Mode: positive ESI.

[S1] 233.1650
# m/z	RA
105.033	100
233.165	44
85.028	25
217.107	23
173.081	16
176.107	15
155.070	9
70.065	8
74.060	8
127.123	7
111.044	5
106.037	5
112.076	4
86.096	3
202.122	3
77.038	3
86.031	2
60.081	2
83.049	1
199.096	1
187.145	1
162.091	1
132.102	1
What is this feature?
C14H21N2O+; most likely C14H20N2O as [M+H]+. No structure assigned. Class: Benzene and substituted derivatives. Confidence 0.99. Retention time: 1.7 min.
Fragment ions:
  m/z 233.165 precursor
  m/z 176.107 C11H14NO+ loss of C3H7N
  m/z 127.123 C7H15N2+ loss of C7H6O
  m/z 105.033 C7H5O+ loss of C7H16N2
  m/z 74.060 C3H8NO+ loss of C11H13N
  m/z 70.065 C4H8N+ loss of C10H13NO

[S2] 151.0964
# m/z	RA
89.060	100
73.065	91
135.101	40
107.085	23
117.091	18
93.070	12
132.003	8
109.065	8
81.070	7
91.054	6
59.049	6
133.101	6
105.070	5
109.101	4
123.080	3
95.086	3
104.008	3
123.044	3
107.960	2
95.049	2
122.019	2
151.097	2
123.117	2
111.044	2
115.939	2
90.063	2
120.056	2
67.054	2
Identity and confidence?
C6H15O4+; most likely C6H14O4 as [M+H]+. No structure assigned. Class: Organooxygen compounds. Confidence 0.97. Retention time: 1.7 min.
Candidates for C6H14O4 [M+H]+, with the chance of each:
  0.37 Triethylene glycol, OCCOCCOCCO
  0.13 1-ethoxy-2-(2-hydroperoxyethoxy)ethane, CCOCCOCCOO
  0.50 none of these
Fragment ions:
  m/z 151.097 precursor
  m/z 89.060 C4H9O2+ loss of C2H6O2
  m/z 73.065 C4H9O+ loss of C2H6O3
  m/z 59.049 C3H7O+ loss of C3H8O3

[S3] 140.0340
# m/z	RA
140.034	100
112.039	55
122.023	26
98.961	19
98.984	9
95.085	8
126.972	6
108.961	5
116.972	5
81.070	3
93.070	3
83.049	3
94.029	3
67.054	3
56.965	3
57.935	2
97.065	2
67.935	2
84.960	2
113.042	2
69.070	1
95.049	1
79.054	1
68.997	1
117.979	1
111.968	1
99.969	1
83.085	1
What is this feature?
C6H6NO3+; most likely C6H5NO3 as [M+H]+. No structure assigned. Confidence 0.97. Retention time: 1.8 min.
Candidates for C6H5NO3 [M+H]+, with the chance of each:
  0.16 5-Hydroxypicolinic acid, O=C(O)c1ccc(O)cn1
  0.03 2-oxo-3H-pyridine-6-carboxylic acid, O=C1CC=CC(C(=O)O)=N1
  0.81 none of these
Fragment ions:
  m/z 140.034 precursor
  m/z 122.023 C6H4NO2+ loss of H2O
  m/z 112.039 C5H6NO2+ loss of CO
  m/z 94.029 C5H4NO+ loss of CH2O2

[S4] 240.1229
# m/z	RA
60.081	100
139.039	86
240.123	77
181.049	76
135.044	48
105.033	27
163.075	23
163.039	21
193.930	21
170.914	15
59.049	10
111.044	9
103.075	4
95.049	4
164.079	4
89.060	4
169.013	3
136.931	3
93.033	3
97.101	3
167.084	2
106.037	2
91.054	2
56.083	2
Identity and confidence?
Ion formula C12H18NO4+; adduct and structure open. Class: Carboxylic acids and derivatives. Confidence 1.00. Retention time: 1.8 min.
Candidates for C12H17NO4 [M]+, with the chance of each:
  0.40 3-(3,4-dihydroxyphenyl)-2-(trimethylazaniumyl)propanoate, C[N+](C)(C)C(Cc1ccc(O)c(O)c1)C(=O)[O-]
  0.60 none of these
Fragment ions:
  m/z 240.123 precursor
  m/z 181.049 C9H9O4+ loss of C3H9N
  m/z 163.075 C10H11O2+ loss of C2H7NO2
  m/z 163.039 C9H7O3+ loss of C3H11NO
  m/z 139.039 C7H7O3+ loss of C5H11NO
  m/z 135.044 C8H7O2+ loss of C4H11NO2
  m/z 111.044 C6H7O2+ loss of C6H11NO2
  m/z 105.033 C7H5O+ loss of C5H13NO3
  m/z 103.075 C5H11O2+ loss of C7H7NO2
  m/z 95.049 C6H7O+ loss of C6H11NO3
  m/z 89.060 C4H9O2+ loss of C8H9NO2
  m/z 60.081 C3H10N+ loss of C9H8O4
  m/z 59.049 C3H7O+ loss of C9H11NO3

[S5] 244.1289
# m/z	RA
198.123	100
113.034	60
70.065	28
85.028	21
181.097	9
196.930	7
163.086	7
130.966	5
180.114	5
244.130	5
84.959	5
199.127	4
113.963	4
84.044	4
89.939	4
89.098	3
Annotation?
C10H18N3O4+; most likely C10H17N3O4 as [M+H]+. No structure assigned. Confidence 0.72. Retention time: 1.8 min.
Candidates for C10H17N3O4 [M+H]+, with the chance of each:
  0.07 Pro-Gln, NC(=O)CCC(NC(=O)C1CCCN1)C(=O)O
  0.04 NC(CCCNC(=O)C1CCC(=O)N1)C(=O)O (in silico)
  0.89 none of these
Fragment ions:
  m/z 244.130 precursor
  m/z 198.123 C9H16N3O2+ loss of CH2O2
  m/z 181.097 C9H13N2O2+ loss of CH5NO2
  m/z 163.086 C9H11N2O+ loss of CH7NO3
  m/z 113.034 C4H5N2O2+ loss of C6H13NO2
  m/z 85.028 C4H5O2+ loss of C6H13N3O2
  m/z 70.065 C4H8N+ loss of C6H10N2O4

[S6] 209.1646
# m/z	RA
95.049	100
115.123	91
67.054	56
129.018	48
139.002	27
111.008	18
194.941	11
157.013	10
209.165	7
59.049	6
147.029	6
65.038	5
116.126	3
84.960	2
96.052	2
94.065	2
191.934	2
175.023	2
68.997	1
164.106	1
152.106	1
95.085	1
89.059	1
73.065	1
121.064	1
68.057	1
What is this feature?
C12H21N2O+; most likely C12H20N2O as [M+H]+. No structure assigned. Confidence 0.98. Retention time: 1.9 min.
Candidates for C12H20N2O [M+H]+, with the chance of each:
  0.14 1-(2,6-dimethylpiperazin-1-yl)hexa-2,4-dien-1-one, CC=CC=CC(=O)N1C(C)CNCC1C
  0.11 1-[(2R,5S)-2,5-dimethylpiperazin-1-yl]hexa-2,4-dien-1-one, CC=CC=CC(=O)N1CC(C)NCC1C
  0.04 1-(3,5-dimethylpiperazin-1-yl)hexa-2,4-dien-1-one, CC=CC=CC(=O)N1CC(C)NC(C)C1
  0.71 none of these
Fragment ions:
  m/z 209.165 precursor
  m/z 115.123 C6H15N2+ loss of C6H6O
  m/z 95.049 C6H7O+ loss of C6H14N2
  m/z 67.054 C5H7+ loss of C7H14N2O
  m/z 65.038 C5H5+ loss of C7H16N2O
  m/z 59.049 C3H7O+ loss of C9H14N2

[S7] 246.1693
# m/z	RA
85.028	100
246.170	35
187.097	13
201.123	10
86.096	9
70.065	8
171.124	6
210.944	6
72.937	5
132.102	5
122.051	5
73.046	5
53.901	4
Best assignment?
Ion formula C12H24NO4+; adduct and structure open. Class: Fatty Acyls. Confidence 1.00. Retention time: 1.9 min.
Fragment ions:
  m/z 246.170 precursor
  m/z 187.097 C9H15O4+ loss of C3H9N
  m/z 132.102 C6H14NO2+ loss of C6H10O2
  m/z 86.096 C5H12N+ loss of C7H12O4
  m/z 85.028 C4H5O2+ loss of C8H19NO2
  m/z 70.065 C4H8N+ loss of C8H16O4

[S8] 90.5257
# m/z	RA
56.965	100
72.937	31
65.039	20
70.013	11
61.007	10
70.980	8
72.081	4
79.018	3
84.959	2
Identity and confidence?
Unassigned. Retention time: 1.9 min.

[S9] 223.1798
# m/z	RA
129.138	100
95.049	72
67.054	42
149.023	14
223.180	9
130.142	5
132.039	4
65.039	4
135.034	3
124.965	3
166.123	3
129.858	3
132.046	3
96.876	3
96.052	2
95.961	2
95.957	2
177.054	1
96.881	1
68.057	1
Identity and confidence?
C13H23N2O+; most likely C13H22N2O as [M+H]+. No structure assigned. Confidence 0.99. Retention time: 2.2 min.
Candidates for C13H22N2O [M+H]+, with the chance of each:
  0.28 Nigragillin, CC=CC=CC(=O)N1CC(C)N(C)CC1C
  0.10 1-(2,4,6-trimethylpiperazin-1-yl)hexa-2,4-dien-1-one, CC=CC=CC(=O)N1C(C)CN(C)CC1C
  0.62 none of these
Fragment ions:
  m/z 223.180 precursor
  m/z 129.138 C7H17N2+ loss of C6H6O
  m/z 95.049 C6H7O+ loss of C7H16N2
  m/z 67.054 C5H7+ loss of C8H16N2O

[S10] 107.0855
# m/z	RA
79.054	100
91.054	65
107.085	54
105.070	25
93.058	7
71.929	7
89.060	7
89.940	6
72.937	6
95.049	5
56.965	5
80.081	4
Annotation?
Ion formula C8H11+; adduct and structure open. Confidence 1.00. Retention time: 2.5 min.
Candidates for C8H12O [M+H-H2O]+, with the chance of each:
  0.07 2,5-dimethylcyclohexa-2,4-dien-1-ol, CC1=CC=C(C)C(O)C1
  0.06 1,5-dimethylcyclohexa-2,4-dien-1-ol, CC1=CC=CC(C)(O)C1
  0.05 1,4-dimethylcyclohexa-2,4-dien-1-ol, CC1=CCC(C)(O)C=C1
  0.82 none of these
Fragment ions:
  m/z 107.085 precursor
  m/z 91.054 C7H7+ loss of CH4
  m/z 79.054 C6H7+ loss of C2H4

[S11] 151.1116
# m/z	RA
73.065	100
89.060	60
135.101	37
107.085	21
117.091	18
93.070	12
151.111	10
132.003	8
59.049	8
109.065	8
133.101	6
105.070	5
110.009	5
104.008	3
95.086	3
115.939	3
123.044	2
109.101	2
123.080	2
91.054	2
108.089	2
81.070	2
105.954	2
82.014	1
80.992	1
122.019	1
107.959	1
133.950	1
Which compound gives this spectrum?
Ion formula C10H15O+; adduct and structure open. Confidence 1.00. Retention time: 2.6 min.
Fragment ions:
  m/z 151.111 precursor
  m/z 133.101 C10H13+ loss of H2O
  m/z 109.065 C7H9O+ loss of C3H6
  m/z 107.085 C8H11+ loss of C2H4O
  m/z 105.070 C8H9+ loss of C2H6O
  m/z 93.070 C7H9+ loss of C3H6O
  m/z 73.065 C4H9O+ loss of C6H6
  m/z 59.049 C3H7O+ loss of C7H8

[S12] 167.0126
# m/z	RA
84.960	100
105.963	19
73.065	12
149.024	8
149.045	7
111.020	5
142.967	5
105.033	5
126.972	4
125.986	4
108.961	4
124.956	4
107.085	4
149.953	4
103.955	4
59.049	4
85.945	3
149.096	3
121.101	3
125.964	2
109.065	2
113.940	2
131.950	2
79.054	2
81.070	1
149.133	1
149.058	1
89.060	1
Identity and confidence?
Unknown. Retention time: 3.4 min.

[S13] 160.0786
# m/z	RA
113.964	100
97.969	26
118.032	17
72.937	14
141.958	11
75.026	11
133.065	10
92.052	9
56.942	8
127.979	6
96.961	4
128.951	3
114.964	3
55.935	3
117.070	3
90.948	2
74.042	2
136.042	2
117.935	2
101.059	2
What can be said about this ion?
No annotation. Retention time: 4.1 min.

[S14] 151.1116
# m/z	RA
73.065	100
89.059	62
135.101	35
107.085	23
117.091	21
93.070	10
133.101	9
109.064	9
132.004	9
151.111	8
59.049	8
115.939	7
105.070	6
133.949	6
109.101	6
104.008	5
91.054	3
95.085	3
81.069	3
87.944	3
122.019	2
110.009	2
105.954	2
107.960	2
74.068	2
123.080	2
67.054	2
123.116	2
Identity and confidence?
Ion formula C10H15O+; adduct and structure open. Confidence 1.00. Retention time: 5.3 min.
Fragment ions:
  m/z 151.111 precursor
  m/z 133.101 C10H13+ loss of H2O
  m/z 109.101 C8H13+ loss of C2H2O
  m/z 109.064 C7H9O+ loss of C3H6
  m/z 107.085 C8H11+ loss of C2H4O
  m/z 105.070 C8H9+ loss of C2H6O
  m/z 93.070 C7H9+ loss of C3H6O
  m/z 73.065 C4H9O+ loss of C6H6
  m/z 59.049 C3H7O+ loss of C7H8

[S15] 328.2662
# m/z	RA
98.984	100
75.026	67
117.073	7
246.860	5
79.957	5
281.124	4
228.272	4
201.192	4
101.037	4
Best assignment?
Unknown. Retention time: 5.6 min.

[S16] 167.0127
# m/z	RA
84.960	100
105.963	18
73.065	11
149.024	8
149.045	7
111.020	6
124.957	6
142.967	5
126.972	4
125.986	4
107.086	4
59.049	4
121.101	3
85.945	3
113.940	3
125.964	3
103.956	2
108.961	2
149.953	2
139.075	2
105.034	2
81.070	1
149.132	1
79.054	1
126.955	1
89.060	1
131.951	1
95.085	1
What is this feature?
Unknown. Retention time: 6.0 min.

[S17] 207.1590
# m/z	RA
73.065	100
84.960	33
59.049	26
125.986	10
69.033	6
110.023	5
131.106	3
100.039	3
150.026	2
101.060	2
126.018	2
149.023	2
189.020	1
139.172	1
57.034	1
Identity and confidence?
C10H23O4+; most likely C10H22O4 as [M+H]+. No structure assigned. Class: Organooxygen compounds. Confidence 0.96. Retention time: 7.6 min.
Candidates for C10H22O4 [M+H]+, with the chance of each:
  0.35 COCC(C)OCC(C)OCC(C)O
  0.04 2-[2-(2-methoxypropoxy)propoxy]propan-1-ol, COC(C)COC(C)COC(C)CO
  0.61 none of these
Fragment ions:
  m/z 73.065 C4H9O+ loss of C6H14O3
  m/z 69.033 C4H5O+ loss of C6H18O3
  m/z 59.049 C3H7O+ loss of C7H16O3

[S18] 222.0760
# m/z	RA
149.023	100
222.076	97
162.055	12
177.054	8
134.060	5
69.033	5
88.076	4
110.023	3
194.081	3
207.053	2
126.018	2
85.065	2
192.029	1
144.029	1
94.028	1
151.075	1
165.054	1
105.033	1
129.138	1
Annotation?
Ion formula C11H12NO4+; adduct and structure open. Confidence 0.99. Retention time: 7.7 min.
Fragment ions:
  m/z 222.076 precursor
  m/z 177.054 C10H9O3+ loss of CH3NO
  m/z 162.055 C9H8NO2+ loss of C2H4O2
  m/z 149.023 C8H5O3+ loss of C3H7NO
  m/z 134.060 C8H8NO+ loss of C3H4O3
  m/z 69.033 C4H5O+ loss of C7H7NO3

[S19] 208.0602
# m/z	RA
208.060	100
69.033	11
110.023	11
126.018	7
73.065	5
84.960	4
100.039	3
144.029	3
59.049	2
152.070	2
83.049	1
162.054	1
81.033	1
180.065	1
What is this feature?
C10H10NO4+; most likely C10H9NO4 as [M+H]+. No structure assigned. Confidence 0.76. Retention time: 7.9 min.
Candidates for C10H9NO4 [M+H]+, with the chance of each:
  0.41 Pyranonigrin S, CC=Cc1oc2c(c(=O)c1O)C(=O)NC2
  0.04 CC=Cc1oc2c(c(=O)c1O)NCC2=O
  0.55 none of these
Fragment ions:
  m/z 208.060 precursor
  m/z 180.065 C9H10NO3+ loss of CO
  m/z 162.054 C9H8NO2+ loss of CH2O2
  m/z 152.070 C8H10NO2+ loss of C2O2
  m/z 144.029 C5H6NO4+ loss of C5H4
  m/z 126.018 C5H4NO3+ loss of C5H6O
  m/z 110.023 C5H4NO2+ loss of C5H6O2
  m/z 100.039 C4H6NO2+ loss of C6H4O2
  m/z 83.049 C5H7O+ loss of C5H3NO3
  m/z 81.033 C5H5O+ loss of C5H5NO3
  m/z 69.033 C4H5O+ loss of C6H5NO3

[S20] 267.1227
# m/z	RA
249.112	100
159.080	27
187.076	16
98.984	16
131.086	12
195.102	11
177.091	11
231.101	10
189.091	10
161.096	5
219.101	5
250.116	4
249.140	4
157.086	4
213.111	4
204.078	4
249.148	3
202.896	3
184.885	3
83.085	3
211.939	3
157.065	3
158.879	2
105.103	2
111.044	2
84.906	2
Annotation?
C14H19O5+; most likely C14H18O5 as [M+H]+. No structure assigned. Confidence 0.92. Retention time: 8.3 min.
Fragment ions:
  m/z 249.112 C14H17O4+ loss of H2O
  m/z 231.101 C14H15O3+ loss of 2 H2O
  m/z 219.101 C13H15O3+ loss of CH4O2
  m/z 195.102 C11H15O3+ loss of C3H4O2
  m/z 189.091 C12H13O2+ loss of C2H6O3
  m/z 187.076 C12H11O2+ loss of C2H8O3
  m/z 177.091 C11H13O2+ loss of C3H6O3
  m/z 161.096 C11H13O+ loss of C3H6O4
  m/z 159.080 C11H11O+ loss of C3H8O4
  m/z 157.086 C8H13O3+ loss of C6H6O2
  m/z 131.086 C10H11+ loss of C4H8O5

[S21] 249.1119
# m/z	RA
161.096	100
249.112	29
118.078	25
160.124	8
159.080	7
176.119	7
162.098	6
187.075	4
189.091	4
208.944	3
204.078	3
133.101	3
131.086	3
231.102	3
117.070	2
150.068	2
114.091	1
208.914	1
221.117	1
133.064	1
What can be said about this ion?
Ion formula C14H17O4+; adduct and structure open. Confidence 0.99. Retention time: 8.3 min.
Fragment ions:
  m/z 249.112 precursor
  m/z 161.096 C11H13O+ loss of C3H4O3
  m/z 159.080 C11H11O+ loss of C3H6O3
  m/z 118.078 C9H10+•

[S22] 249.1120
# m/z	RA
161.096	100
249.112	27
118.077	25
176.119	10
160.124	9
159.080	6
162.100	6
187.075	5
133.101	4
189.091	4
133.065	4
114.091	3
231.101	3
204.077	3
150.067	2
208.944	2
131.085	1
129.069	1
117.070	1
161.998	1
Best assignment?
Ion formula C14H17O4+; adduct and structure open. Confidence 0.99. Retention time: 8.7 min.
Fragment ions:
  m/z 249.112 precursor
  m/z 187.075 C12H11O2+ loss of C2H6O2
  m/z 161.096 C11H13O+ loss of C3H4O3
  m/z 159.080 C11H11O+ loss of C3H6O3
  m/z 133.101 C10H13+ loss of C4H4O4
  m/z 118.077 C9H10+•

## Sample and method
Listed for the study as a whole: Aspergillaceae sp., Meruliaceae sp.
Mass spectrometer: Q Exactive Plus
Method: reverse phase LC-MS/MS, Q Exactive Plus
Material: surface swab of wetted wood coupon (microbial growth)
Extract: ethanol swab extract
Project: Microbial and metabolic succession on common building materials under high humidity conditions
Keywords: metabolomics, built environment, wood
Repository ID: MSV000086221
